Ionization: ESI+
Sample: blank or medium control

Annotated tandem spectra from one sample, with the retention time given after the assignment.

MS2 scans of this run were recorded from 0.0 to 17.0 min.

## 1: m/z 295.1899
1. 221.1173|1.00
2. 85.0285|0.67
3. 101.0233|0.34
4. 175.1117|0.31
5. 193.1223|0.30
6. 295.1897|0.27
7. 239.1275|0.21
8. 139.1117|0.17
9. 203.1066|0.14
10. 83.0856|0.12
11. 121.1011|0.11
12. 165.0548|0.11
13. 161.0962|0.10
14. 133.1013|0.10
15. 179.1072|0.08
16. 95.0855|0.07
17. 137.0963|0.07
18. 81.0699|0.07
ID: Ion C17H27O4+, likely [M+H]+ of C17H26O4; structure open. Estimated probability 0.86. Retention time: 637 s.
Peak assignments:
81.0699: C6H9+
83.0856: C6H11+
85.0285: C4H5O2+
95.0855: C7H11+
101.0233: C4H5O3+ loss of C13H22O
121.1011: C9H13+ loss of C8H14O4
133.1013: C10H13+ loss of C7H14O4
137.0963: C9H13O+ loss of C8H14O3
139.1117: C9H15O+ loss of C8H12O3
161.0962: C11H13O+ loss of C6H14O3
165.0548: C9H9O3+ loss of C8H18O
175.1117: C12H15O+ loss of C5H12O3
179.1072: C11H15O2+ loss of C6H12O2
193.1223: C12H17O2+ loss of C5H10O2
221.1173: C13H17O3+ loss of C4H10O
239.1275: C13H19O4+ loss of C4H8
295.1897: C17H27O4+ (precursor)

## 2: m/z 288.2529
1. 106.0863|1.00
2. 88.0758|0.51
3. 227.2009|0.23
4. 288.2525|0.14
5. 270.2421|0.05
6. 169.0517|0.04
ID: [M+H]+ of C16H33NO3: Lauryl diethanolamide, CCCCCCCCCCCC(=O)N(CCO)CCO, or an isomer much like it. Estimated probability 0.99. Retention time: 645 s.
Structure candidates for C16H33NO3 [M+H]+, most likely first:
Lauryl diethanolamide, CCCCCCCCCCCC(=O)N(CCO)CCO: 0.16
other: 0.84
Peak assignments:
88.0758: C4H10NO+
106.0863: C4H12NO2+ loss of C12H22O
227.2009: C14H27O2+ loss of C2H7NO
270.2421: C16H32NO2+ loss of H2O
288.2525: C16H34NO3+ (precursor)

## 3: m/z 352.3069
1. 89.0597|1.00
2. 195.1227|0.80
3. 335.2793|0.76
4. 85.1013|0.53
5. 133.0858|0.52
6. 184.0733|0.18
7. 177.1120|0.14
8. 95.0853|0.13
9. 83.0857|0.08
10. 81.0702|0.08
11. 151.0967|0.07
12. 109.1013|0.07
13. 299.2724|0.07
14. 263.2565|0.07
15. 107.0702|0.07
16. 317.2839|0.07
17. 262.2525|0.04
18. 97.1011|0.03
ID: Ion C18H42NO5+, likely [M+NH4]+ of C18H38O5; structure open. Class: Organooxygen compounds. Estimated probability 0.96. Retention time: 674 s.
Structure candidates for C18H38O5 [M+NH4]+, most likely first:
2-[2-[2-(2-decoxyethoxy)ethoxy]ethoxy]ethanol, CCCCCCCCCCOCCOCCOCCOCCO: 0.37
2-[2-[2-[2-(8-methylnonoxy)ethoxy]ethoxy]ethoxy]ethanol, CC(C)CCCCCCCOCCOCCOCCOCCO: 0.05
other: 0.58
Peak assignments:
81.0702: C6H9+
83.0857: C6H11+
85.1013: C6H13+
95.0853: C7H11+
107.0702: C4H11O3+
109.1013: C8H13+
151.0967: C6H15O4+
195.1227: C8H19O5+ loss of C10H23N
335.2793: C18H39O5+ loss of NH3

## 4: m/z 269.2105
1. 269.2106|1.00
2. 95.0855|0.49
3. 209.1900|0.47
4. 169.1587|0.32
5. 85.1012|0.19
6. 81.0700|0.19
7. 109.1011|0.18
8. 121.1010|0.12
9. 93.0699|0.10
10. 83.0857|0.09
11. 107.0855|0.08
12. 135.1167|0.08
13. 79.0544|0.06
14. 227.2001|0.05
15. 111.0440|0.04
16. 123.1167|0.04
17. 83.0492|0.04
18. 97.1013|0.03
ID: The ion is C16H29O3+. Estimated probability 1.00. Retention time: 693 s.
Peak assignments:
79.0544: C6H7+ loss of C10H22O3
81.0700: C6H9+ loss of C10H20O3
83.0492: C5H7O+ loss of C11H22O2
83.0857: C6H11+ loss of C10H18O3
85.1012: C6H13+ loss of C10H16O3
93.0699: C7H9+ loss of C9H20O3
95.0855: C7H11+ loss of C9H18O3
97.1013: C7H13+ loss of C9H16O3
107.0855: C8H11+ loss of C8H18O3
109.1011: C8H13+ loss of C8H16O3
111.0440: C6H7O2+ loss of C10H22O
121.1010: C9H13+ loss of C7H16O3
123.1167: C9H15+ loss of C7H14O3
135.1167: C10H15+ loss of C6H14O3
169.1587: C11H21O+ loss of C5H8O2
209.1900: C14H25O+ loss of C2H4O2
227.2001: C14H27O2+ loss of C2H2O
269.2106: C16H29O3+ (precursor)

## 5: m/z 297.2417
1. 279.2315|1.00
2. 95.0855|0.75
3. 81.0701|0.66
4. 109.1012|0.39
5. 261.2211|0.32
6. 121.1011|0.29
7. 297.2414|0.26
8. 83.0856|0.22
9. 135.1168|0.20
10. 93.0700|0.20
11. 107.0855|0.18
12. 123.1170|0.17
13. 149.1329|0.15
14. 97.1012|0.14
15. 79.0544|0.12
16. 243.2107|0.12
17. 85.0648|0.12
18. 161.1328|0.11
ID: The ion is C18H33O3+. Estimated probability 1.00. Retention time: 641 s.
Peak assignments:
79.0544: C6H7+
81.0701: C6H9+
83.0856: C6H11+
85.0648: C5H9O+
93.0700: C7H9+
95.0855: C7H11+
97.1012: C7H13+
107.0855: C8H11+ loss of C10H22O3
109.1012: C8H13+ loss of C10H20O3
121.1011: C9H13+ loss of C9H20O3
123.1170: C9H15+ loss of C9H18O3
135.1168: C10H15+ loss of C8H18O3
149.1329: C11H17+ loss of C7H16O3
161.1328: C12H17+ loss of C6H16O3
243.2107: C18H27+ loss of 3 H2O
261.2211: C18H29O+ loss of 2 H2O
279.2315: C18H31O2+ loss of H2O
297.2414: C18H33O3+ (precursor)

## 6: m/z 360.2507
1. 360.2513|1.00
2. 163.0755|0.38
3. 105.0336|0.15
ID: The ion is C20H35NNaO3+. Another ion of the same compound would help confirm this. Estimated probability 0.95. Retention time: 680 s.
Peak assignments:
105.0336: C7H5O+
163.0755: C10H11O2+ loss of C10H24NNaO
360.2513: C20H35NNaO3+ (precursor)

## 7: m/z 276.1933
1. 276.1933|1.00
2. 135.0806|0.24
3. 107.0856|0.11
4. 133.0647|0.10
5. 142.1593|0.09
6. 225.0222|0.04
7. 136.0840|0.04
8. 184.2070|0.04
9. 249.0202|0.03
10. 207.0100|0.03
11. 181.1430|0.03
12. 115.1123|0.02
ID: The ion is C15H27NNaO2+. Another ion of the same compound would help confirm this. Estimated probability 0.98. Retention time: 627 s.
Peak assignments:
107.0856: C8H11+ loss of C7H16NNaO2
115.1123: C7H15O+ loss of C8H12NNaO
133.0647: C9H9O+ loss of C6H18NNaO
135.0806: C9H11O+ loss of C6H16NNaO
142.1593: C9H20N+ loss of C6H7NaO2
184.2070: C12H26N+ loss of C3HNaO2
276.1933: C15H27NNaO2+ (precursor)

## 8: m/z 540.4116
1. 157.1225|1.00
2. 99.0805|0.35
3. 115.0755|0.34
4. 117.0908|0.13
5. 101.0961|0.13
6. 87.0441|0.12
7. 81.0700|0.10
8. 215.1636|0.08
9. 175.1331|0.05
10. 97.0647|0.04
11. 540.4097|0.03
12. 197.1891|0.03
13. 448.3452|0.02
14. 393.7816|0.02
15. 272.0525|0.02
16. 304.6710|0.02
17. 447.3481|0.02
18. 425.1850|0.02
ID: Ion C27H58NO9+, likely [M+NH4]+ of C27H54O9; structure open. Class: Organooxygen compounds. Estimated probability 0.97. Retention time: 652 s.
Structure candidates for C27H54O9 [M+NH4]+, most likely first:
C=CCOCC(C)OCC(C)OCC(C)OCC(C)OCC(C)OCC(C)OCC(C)OCC(C)O (in silico): 0.20
other: 0.80
Peak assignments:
81.0700: C6H9+
87.0441: C4H7O2+
97.0647: C6H9O+
99.0805: C6H11O+
101.0961: C6H13O+
115.0755: C6H11O2+
117.0908: C6H13O2+
157.1225: C9H17O2+
175.1331: C9H19O3+
215.1636: C12H23O3+
540.4097: C27H58NO9+ (precursor)

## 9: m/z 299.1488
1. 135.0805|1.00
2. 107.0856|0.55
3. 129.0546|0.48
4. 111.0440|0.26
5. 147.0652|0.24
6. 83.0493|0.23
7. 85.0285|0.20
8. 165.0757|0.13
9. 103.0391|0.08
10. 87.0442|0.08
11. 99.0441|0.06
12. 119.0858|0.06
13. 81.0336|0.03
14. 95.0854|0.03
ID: Ion C15H23O6+, likely [M+H]+ of C15H22O6; structure open. Estimated probability 0.98. Retention time: 631 s.
Structure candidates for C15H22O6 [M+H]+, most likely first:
Cc1ccc(C2OCC(O)C(C(O)C(O)CO)O2)cc1C: 0.09
Cc1ccc(C2OC(CO)C(O)C(C(O)CO)O2)cc1C: 0.08
Cc1ccc(C2OCC(O)C(C(O)C(O)CO)O2)c(C)c1: 0.06
other: 0.77
Peak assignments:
83.0493: C5H7O+
85.0285: C4H5O2+
87.0442: C4H7O2+
99.0441: C5H7O2+
103.0391: C4H7O3+ loss of C11H16O3
107.0856: C8H11+ loss of C7H12O6
111.0440: C6H7O2+ loss of C9H16O4
119.0858: C9H11+ loss of C6H12O6
129.0546: C6H9O3+ loss of C9H14O3
135.0805: C9H11O+ loss of C6H12O5
147.0652: C6H11O4+ loss of C9H12O2
165.0757: C6H13O5+ loss of C9H10O

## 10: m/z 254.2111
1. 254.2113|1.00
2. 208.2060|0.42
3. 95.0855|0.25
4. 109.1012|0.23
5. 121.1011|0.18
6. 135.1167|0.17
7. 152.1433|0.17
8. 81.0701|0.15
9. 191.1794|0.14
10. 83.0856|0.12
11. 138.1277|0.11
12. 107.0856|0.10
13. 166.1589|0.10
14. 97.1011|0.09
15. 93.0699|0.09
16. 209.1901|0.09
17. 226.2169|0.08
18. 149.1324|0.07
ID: The ion is C15H28NO2+. Estimated probability 0.99. Retention time: 605 s.
Peak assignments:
81.0701: C6H9+ loss of C9H19NO2
83.0856: C6H11+ loss of C9H17NO2
93.0699: C7H9+ loss of C8H19NO2
95.0855: C7H11+ loss of C8H17NO2
97.1011: C7H13+ loss of C8H15NO2
107.0856: C8H11+ loss of C7H17NO2
109.1012: C8H13+ loss of C7H15NO2
121.1011: C9H13+ loss of C6H15NO2
135.1167: C10H15+ loss of C5H13NO2
138.1277: C9H16N+ loss of C6H12O2
149.1324: C11H17+ loss of C4H11NO2
152.1433: C10H18N+ loss of C5H10O2
166.1589: C11H20N+ loss of C4H8O2
191.1794: C14H23+ loss of CH5NO2
208.2060: C14H26N+ loss of CH2O2
209.1901: C14H25O+ loss of CH3NO
226.2169: C14H28NO+ loss of CO
254.2113: C15H28NO2+ (precursor)

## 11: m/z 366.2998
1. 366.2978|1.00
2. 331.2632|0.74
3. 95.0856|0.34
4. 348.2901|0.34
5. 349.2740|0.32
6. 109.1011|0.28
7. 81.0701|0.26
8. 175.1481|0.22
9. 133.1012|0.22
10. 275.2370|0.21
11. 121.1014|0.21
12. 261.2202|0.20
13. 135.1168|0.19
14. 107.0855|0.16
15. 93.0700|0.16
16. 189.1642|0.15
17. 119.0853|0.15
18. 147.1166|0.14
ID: The ion is C22H40NO3+. Estimated probability 0.99. Retention time: 675 s.
Peak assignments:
81.0701: C6H9+
93.0700: C7H9+
95.0856: C7H11+
107.0855: C8H11+
109.1011: C8H13+
119.0853: C9H11+
121.1014: C9H13+
133.1012: C10H13+
135.1168: C10H15+
147.1166: C11H15+
175.1481: C13H19+ loss of C9H21NO3
189.1642: C14H21+ loss of C8H19NO3
261.2202: C18H29O+ loss of C4H11NO2
275.2370: C19H31O+ loss of C3H9NO2
331.2632: C22H35O2+ loss of H2O + NH3
348.2901: C22H38NO2+ loss of H2O
349.2740: C22H37O3+ loss of NH3
366.2978: C22H40NO3+ (precursor)

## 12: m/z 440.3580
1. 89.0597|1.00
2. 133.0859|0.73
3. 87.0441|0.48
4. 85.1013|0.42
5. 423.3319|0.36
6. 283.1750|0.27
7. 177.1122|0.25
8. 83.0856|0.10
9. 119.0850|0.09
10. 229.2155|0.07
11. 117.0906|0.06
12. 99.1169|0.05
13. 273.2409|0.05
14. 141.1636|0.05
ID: Ion C22H50NO7+, likely [M+NH4]+ of C22H46O7; structure open. Estimated probability 0.99. Retention time: 672 s.
Structure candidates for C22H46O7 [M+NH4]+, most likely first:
CCCCCCCCCCOCCOCCOCCOCCOCCOCCO: 0.47
CC(C)CCCCCCCOCCOCCOCCOCCOCCOCCO: 0.04
other: 0.49
Peak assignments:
83.0856: C6H11+
85.1013: C6H13+
87.0441: C4H7O2+
89.0597: C4H9O2+
99.1169: C7H15+
117.0906: C6H13O2+
119.0850: C9H11+
133.0859: C6H13O3+
141.1636: C10H21+
177.1122: C8H17O4+
229.2155: C14H29O2+
283.1750: C12H27O7+ loss of C10H23N
423.3319: C22H47O7+ loss of NH3

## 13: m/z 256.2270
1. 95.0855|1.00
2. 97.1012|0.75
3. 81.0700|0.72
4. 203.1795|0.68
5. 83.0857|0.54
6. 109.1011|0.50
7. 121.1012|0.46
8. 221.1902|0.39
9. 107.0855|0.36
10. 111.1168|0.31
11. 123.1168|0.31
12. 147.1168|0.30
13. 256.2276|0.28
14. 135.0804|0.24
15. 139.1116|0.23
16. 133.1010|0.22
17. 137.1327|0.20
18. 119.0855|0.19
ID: The ion is C15H30NO2+. Estimated probability 0.99. Retention time: 647 s.
Peak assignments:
81.0700: C6H9+ loss of C9H21NO2
83.0857: C6H11+ loss of C9H19NO2
95.0855: C7H11+ loss of C8H19NO2
97.1012: C7H13+ loss of C8H17NO2
107.0855: C8H11+ loss of C7H19NO2
109.1011: C8H13+ loss of C7H17NO2
111.1168: C8H15+ loss of C7H15NO2
119.0855: C9H11+ loss of C6H19NO2
121.1012: C9H13+ loss of C6H17NO2
123.1168: C9H15+ loss of C6H15NO2
133.1010: C10H13+ loss of C5H17NO2
135.0804: C9H11O+ loss of C6H19NO
137.1327: C10H17+ loss of C5H13NO2
139.1116: C9H15O+ loss of C6H15NO
203.1795: C15H23+ loss of 2 H2O + NH3
221.1902: C15H25O+ loss of H2O + NH3
256.2276: C15H30NO2+ (precursor)

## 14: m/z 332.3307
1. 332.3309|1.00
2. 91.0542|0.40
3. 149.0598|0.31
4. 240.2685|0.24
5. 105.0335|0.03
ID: The ion is C23H42N+. Class: Benzene and substituted derivatives. Estimated probability 1.00. Retention time: 599 s.
Peak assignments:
91.0542: C7H7+
240.2685: C16H34N+ loss of C7H8
332.3309: C23H42N+ (precursor)

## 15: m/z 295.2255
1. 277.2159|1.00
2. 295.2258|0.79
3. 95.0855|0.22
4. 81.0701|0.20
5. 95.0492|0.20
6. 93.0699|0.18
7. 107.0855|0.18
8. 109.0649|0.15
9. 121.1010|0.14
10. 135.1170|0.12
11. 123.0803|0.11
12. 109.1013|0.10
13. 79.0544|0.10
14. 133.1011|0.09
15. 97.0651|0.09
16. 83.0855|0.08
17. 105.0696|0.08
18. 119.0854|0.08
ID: The ion is C18H31O3+. Estimated probability 1.00. Retention time: 660 s.
Peak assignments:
79.0544: C6H7+
81.0701: C6H9+
83.0855: C6H11+
93.0699: C7H9+
95.0492: C6H7O+
95.0855: C7H11+
97.0651: C6H9O+ loss of C12H22O2
105.0696: C8H9+ loss of C10H22O3
107.0855: C8H11+ loss of C10H20O3
109.0649: C7H9O+ loss of C11H22O2
109.1013: C8H13+ loss of C10H18O3
119.0854: C9H11+ loss of C9H20O3
121.1010: C9H13+ loss of C9H18O3
123.0803: C8H11O+ loss of C10H20O2
133.1011: C10H13+ loss of C8H18O3
135.1170: C10H15+ loss of C8H16O3
277.2159: C18H29O2+ loss of H2O
295.2258: C18H31O3+ (precursor)

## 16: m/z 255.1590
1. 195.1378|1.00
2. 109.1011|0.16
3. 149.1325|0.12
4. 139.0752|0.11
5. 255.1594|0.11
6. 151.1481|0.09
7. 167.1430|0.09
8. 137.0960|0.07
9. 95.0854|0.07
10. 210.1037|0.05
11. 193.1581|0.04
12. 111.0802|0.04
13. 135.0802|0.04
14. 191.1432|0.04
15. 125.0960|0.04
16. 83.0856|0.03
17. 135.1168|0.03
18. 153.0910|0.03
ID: Ion C14H23O4+, likely [M+H]+ of C14H22O4; structure open. Estimated probability 0.91. Retention time: 599 s.
Peak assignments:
95.0854: C7H11+ loss of C7H12O4
109.1011: C8H13+ loss of C6H10O4
111.0802: C7H11O+ loss of C7H12O3
135.0802: C9H11O+ loss of C5H12O3
137.0960: C9H13O+ loss of C5H10O3
139.0752: C8H11O2+ loss of C6H12O2
149.1325: C11H17+ loss of C3H6O4
151.1481: C11H19+ loss of C3H4O4
167.1430: C11H19O+ loss of C3H4O3
191.1432: C13H19O+ loss of CH2O2 + H2O
193.1581: C13H21O+ loss of CH2O3
195.1378: C12H19O2+ loss of C2H4O2
255.1594: C14H23O4+ (precursor)

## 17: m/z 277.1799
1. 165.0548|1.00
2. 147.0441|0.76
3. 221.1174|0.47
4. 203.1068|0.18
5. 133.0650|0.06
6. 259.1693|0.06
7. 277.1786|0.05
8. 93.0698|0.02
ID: The ion is C17H25O3+. Estimated probability 1.00. Retention time: 672 s.
Peak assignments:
133.0650: C9H9O+ loss of C8H16O2
147.0441: C9H7O2+ loss of C8H18O
165.0548: C9H9O3+ loss of C8H16
203.1068: C13H15O2+ loss of C4H10O
221.1174: C13H17O3+ loss of C4H8
259.1693: C17H23O2+ loss of H2O
277.1786: C17H25O3+ (precursor)

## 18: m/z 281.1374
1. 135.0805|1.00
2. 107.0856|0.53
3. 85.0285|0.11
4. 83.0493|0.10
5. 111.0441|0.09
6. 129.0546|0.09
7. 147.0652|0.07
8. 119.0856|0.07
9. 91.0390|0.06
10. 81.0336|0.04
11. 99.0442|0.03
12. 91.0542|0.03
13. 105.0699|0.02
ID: The ion is C15H21O5+. Estimated probability 0.99. Retention time: 630 s.
Structure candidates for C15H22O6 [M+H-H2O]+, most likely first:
Cc1ccc(C2OC(CO)C(O)C(C(O)CO)O2)cc1C: 0.09
Cc1ccc(C2OCC(O)C(C(O)C(O)CO)O2)c(C)c1: 0.05
other: 0.86
Peak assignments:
81.0336: C5H5O+
83.0493: C5H7O+ loss of C10H14O4
85.0285: C4H5O2+ loss of C11H16O3
91.0390: C3H7O3+ loss of C12H14O2
107.0856: C8H11+ loss of C7H10O5
111.0441: C6H7O2+ loss of C9H14O3
119.0856: C9H11+ loss of C6H10O5
129.0546: C6H9O3+ loss of C9H12O2
135.0805: C9H11O+ loss of C6H10O4
147.0652: C6H11O4+ loss of C9H10O

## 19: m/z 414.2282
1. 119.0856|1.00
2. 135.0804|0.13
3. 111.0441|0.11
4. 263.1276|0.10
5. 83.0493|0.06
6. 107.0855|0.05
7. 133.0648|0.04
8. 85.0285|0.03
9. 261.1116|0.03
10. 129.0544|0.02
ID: The ion is C24H32NO5+. Estimated probability 0.96. Retention time: 689 s.
Peak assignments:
83.0493: C5H7O+
107.0855: C8H11+
111.0441: C6H7O2+
119.0856: C9H11+
135.0804: C9H11O+
263.1276: C15H19O4+ loss of C9H13NO

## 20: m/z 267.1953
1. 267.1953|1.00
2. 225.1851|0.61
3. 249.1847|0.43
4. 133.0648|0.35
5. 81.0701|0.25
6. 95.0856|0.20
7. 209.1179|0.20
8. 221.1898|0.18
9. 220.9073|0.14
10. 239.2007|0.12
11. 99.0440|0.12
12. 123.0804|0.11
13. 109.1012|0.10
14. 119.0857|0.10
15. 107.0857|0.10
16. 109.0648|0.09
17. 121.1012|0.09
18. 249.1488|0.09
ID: The ion is C16H27O3+. Estimated probability 0.99. Retention time: 660 s.
Peak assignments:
81.0701: C6H9+ loss of C10H18O3
95.0856: C7H11+ loss of C9H16O3
99.0440: C5H7O2+ loss of C11H20O
107.0857: C8H11+ loss of C8H16O3
109.0648: C7H9O+ loss of C9H18O2
109.1012: C8H13+ loss of C8H14O3
119.0857: C9H11+ loss of C7H16O3
121.1012: C9H13+ loss of C7H14O3
123.0804: C8H11O+ loss of C8H16O2
133.0648: C9H9O+ loss of C7H18O2
209.1179: C12H17O3+ loss of C4H10
221.1898: C15H25O+ loss of CH2O2
225.1851: C14H25O2+ loss of C2H2O
239.2007: C15H27O2+ loss of CO
249.1847: C16H25O2+ loss of H2O
267.1953: C16H27O3+ (precursor)

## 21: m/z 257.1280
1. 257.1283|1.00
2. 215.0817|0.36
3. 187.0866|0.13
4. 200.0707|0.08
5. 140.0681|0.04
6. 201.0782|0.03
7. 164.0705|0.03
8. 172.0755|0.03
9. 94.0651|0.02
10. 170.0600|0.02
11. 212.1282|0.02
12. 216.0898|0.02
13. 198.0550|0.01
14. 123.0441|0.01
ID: IPPD-Q, C15H16N2O2, [M+H]+, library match (level 2). SMILES CC(C)NC1=CC(=O)C(Nc2ccccc2)=CC1=O. Retention time: 617 s.
Peak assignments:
94.0651: C6H8N+ from *Nc1ccccc1
123.0441: C7H7O2+ loss of C8H10N2
164.0705: C9H10NO2+ from *C1=CC(=O)C(NC(C)C)=CC1=O
170.0600: C11H8NO+ loss of C4H9NO
172.0755: C11H10NO+ loss of C4H7NO
187.0866: C11H11N2O+ loss of C4H6O
198.0550: C12H8NO2+ from *C1=CC(=O)C(Nc2ccccc2)=CC1=O
200.0707: C12H10NO2+ from *C1=CC(=O)C(Nc2ccccc2)=CC1=O
215.0817: C12H11N2O2+ loss of C3H6
257.1283: C15H17N2O2+ (precursor)

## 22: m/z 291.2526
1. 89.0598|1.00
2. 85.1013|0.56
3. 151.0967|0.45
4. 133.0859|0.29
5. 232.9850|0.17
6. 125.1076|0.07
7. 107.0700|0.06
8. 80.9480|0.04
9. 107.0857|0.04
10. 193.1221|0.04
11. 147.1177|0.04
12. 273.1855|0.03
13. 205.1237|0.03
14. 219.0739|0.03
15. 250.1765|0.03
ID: Ion C16H35O4+, likely [M+H]+ of C16H34O4; structure open. Estimated probability 0.98. Retention time: 683 s.
Structure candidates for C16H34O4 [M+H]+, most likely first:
2-[2-(2-decoxyethoxy)ethoxy]ethanol, CCCCCCCCCCOCCOCCOCCO: 0.30
2-[2-[2-(8-methylnonoxy)ethoxy]ethoxy]ethanol, CC(C)CCCCCCCOCCOCCOCCO: 0.16
2-[2-[2-(7-methylnonoxy)ethoxy]ethoxy]ethanol, CCC(C)CCCCCCOCCOCCOCCO: 0.06
2-[2-[2-(3-methylnonoxy)ethoxy]ethoxy]ethanol, CCCCCCC(C)CCOCCOCCOCCO: 0.06
other: 0.42
Peak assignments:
85.1013: C6H13+
107.0700: C4H11O3+ loss of C12H24O
151.0967: C6H15O4+ loss of C10H20

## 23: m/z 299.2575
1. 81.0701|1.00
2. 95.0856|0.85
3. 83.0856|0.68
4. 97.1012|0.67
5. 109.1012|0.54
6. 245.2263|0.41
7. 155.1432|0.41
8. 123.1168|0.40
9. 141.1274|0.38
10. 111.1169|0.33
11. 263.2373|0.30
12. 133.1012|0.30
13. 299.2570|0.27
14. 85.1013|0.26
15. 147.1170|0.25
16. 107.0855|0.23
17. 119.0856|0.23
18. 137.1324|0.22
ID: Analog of FA 18:2; mass difference +18.0106, +H2O. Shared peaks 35, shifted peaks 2. That gives C18H35O3+. Probably water added: a hydrated form, or a less dehydrated ion of the same compound; the site is not known. Treat the relationship as a lead only. Retention time: 675 s.
Peak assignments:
81.0701: C6H9+
83.0856: C6H11+
85.1013: C6H13+
95.0856: C7H11+
97.1012: C7H13+
107.0855: C8H11+ loss of C10H24O3
109.1012: C8H13+ loss of C10H22O3
111.1169: C8H15+ loss of C10H20O3
119.0856: C9H11+ loss of C9H24O3
123.1168: C9H15+ loss of C9H20O3
133.1012: C10H13+ loss of C8H22O3
137.1324: C10H17+ loss of C8H18O3
141.1274: C9H17O+ loss of C9H18O2
147.1170: C11H15+ loss of C7H20O3
155.1432: C10H19O+ loss of C8H16O2
245.2263: C18H29+ loss of 3 H2O
263.2373: C18H31O+ loss of 2 H2O
299.2570: C18H35O3+ (precursor)

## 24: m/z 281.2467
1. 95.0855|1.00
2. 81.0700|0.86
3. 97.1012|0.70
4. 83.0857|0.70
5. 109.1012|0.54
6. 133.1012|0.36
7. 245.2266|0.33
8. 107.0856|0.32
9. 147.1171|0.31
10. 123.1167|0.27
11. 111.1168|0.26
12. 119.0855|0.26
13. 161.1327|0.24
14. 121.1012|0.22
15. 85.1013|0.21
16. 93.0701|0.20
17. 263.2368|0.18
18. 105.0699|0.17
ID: The ion is C18H33O2+. Estimated probability 1.00. Retention time: 675 s.
Peak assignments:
81.0700: C6H9+
83.0857: C6H11+ loss of C12H22O2
85.1013: C6H13+ loss of C12H20O2
93.0701: C7H9+ loss of C11H24O2
95.0855: C7H11+ loss of C11H22O2
97.1012: C7H13+ loss of C11H20O2
105.0699: C8H9+ loss of C10H24O2
107.0856: C8H11+ loss of C10H22O2
109.1012: C8H13+ loss of C10H20O2
111.1168: C8H15+ loss of C10H18O2
119.0855: C9H11+ loss of C9H22O2
121.1012: C9H13+ loss of C9H20O2
123.1167: C9H15+ loss of C9H18O2
133.1012: C10H13+ loss of C8H20O2
147.1171: C11H15+ loss of C7H18O2
245.2266: C18H29+ loss of 2 H2O
263.2368: C18H31O+ loss of H2O

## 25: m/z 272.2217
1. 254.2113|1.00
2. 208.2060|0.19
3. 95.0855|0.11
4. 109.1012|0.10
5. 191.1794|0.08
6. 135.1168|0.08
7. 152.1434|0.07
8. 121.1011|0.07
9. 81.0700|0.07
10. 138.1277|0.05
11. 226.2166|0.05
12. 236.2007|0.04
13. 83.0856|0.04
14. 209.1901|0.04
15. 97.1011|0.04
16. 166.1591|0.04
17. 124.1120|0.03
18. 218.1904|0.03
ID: Ion C15H30NO3+, likely [M+H]+ of C15H29NO3; structure open. Estimated probability 0.98. Retention time: 605 s.
Structure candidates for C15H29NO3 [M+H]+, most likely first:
15-amino-15-oxopentadecanoic acid, NC(=O)CCCCCCCCCCCCCC(=O)O (in silico): 0.16
other: 0.84
Peak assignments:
81.0700: C6H9+ loss of C9H21NO3
83.0856: C6H11+ loss of C9H19NO3
95.0855: C7H11+ loss of C8H19NO3
109.1012: C8H13+ loss of C7H17NO3
121.1011: C9H13+ loss of C6H17NO3
135.1168: C10H15+ loss of C5H15NO3
138.1277: C9H16N+ loss of C6H14O3
152.1434: C10H18N+ loss of C5H12O3
191.1794: C14H23+ loss of CH7NO3
208.2060: C14H26N+ loss of CH2O2 + H2O
209.1901: C14H25O+ loss of CH5NO2
226.2166: C14H28NO+ loss of CH2O2
236.2007: C15H26NO+ loss of 2 H2O
254.2113: C15H28NO2+ loss of H2O

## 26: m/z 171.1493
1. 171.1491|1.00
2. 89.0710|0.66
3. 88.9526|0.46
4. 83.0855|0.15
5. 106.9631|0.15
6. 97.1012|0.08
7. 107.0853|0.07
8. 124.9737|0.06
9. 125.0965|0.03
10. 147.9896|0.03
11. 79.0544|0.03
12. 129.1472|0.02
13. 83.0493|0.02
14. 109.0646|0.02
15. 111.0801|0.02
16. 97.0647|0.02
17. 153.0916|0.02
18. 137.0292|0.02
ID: Ion C9H19N2O+, likely [M+H]+ of C9H18N2O; structure open. Estimated probability 0.92. Retention time: 605 s.
Peak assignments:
79.0544: C6H7+ loss of C3H12N2O
83.0855: C6H11+ loss of C3H8N2O
89.0710: C3H9N2O+ loss of C6H10
97.1012: C7H13+ loss of C2H6N2O
107.0853: C8H11+ loss of CH8N2O
125.0965: C8H13O+ loss of CH6N2
171.1491: C9H19N2O+ (precursor)

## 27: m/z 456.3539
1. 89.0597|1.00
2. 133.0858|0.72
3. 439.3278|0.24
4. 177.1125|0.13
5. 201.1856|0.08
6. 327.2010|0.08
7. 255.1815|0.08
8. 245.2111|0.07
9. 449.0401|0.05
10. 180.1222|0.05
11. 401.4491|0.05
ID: Ion C22H50NO8+, likely [M+NH4]+ of C22H46O8; structure open. Class: Organooxygen compounds. Estimated probability 0.94. Retention time: 627 s.
Structure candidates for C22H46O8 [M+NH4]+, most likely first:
CCCCCCCCOCCOCCOCCOCCOCCOCCOCCO: 0.36
other: 0.64
Peak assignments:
89.0597: C4H9O2+
133.0858: C6H13O3+
177.1125: C8H17O4+
180.1222: C7H18NO4+
201.1856: C12H25O2+
245.2111: C14H29O3+
327.2010: C14H31O8+ loss of C8H19N
439.3278: C22H47O8+ loss of NH3
